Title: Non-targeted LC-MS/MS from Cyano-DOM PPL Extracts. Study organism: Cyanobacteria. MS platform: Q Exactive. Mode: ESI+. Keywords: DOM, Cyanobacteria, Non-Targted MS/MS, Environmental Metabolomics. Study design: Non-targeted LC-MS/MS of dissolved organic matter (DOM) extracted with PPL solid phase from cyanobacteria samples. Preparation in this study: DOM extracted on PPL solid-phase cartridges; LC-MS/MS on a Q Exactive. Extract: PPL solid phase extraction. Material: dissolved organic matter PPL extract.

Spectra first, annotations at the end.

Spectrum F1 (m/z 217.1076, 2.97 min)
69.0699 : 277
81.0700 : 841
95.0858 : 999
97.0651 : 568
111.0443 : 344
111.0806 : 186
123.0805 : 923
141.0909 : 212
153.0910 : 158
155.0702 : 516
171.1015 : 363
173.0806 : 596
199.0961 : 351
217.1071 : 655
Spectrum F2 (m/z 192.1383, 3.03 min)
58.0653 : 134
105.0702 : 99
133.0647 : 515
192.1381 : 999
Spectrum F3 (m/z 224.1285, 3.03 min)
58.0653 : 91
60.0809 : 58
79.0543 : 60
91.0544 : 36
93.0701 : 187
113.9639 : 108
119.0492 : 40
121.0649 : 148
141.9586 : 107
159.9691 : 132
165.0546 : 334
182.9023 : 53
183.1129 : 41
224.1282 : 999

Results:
F1 (217.1076): Composition C10H17O5+; not identified further.
Fragment ions: 69.0699 C5H9+; 81.0700 C6H9+; 95.0858 C7H11+; 97.0651 C6H9O+; 111.0443 C6H7O2+; 111.0806 C7H11O+; 123.0805 C8H11O+; 141.0909 C8H13O2+; 153.0910 C9H13O2+; 155.0702 C8H11O3+; 171.1015 C9H15O3+; 173.0806 C8H13O4+; 199.0961 C10H15O4+; 217.1071 precursor
F2 (192.1383): Composition C12H18NO+; not identified further.
Fragment ions: 58.0653 C3H8N+; 105.0702 C8H9+; 133.0647 C9H9O+; 192.1381 precursor
Candidates for C12H18NO [M]+, with the chance of each: (4-acetylphenyl)methyl-trimethylazanium, CC(=O)c1ccc(C[N+](C)(C)C)cc1 (0.30); something else (0.70)
F3 (224.1285): Composition C12H18NO3+; not identified further.
Fragment ions: 58.0653 C3H8N+; 60.0809 C3H10N+; 79.0543 C6H7+; 91.0544 C7H7+; 93.0701 C7H9+; 119.0492 C8H7O+; 121.0649 C8H9O+; 165.0546 C9H9O3+; 224.1282 precursor
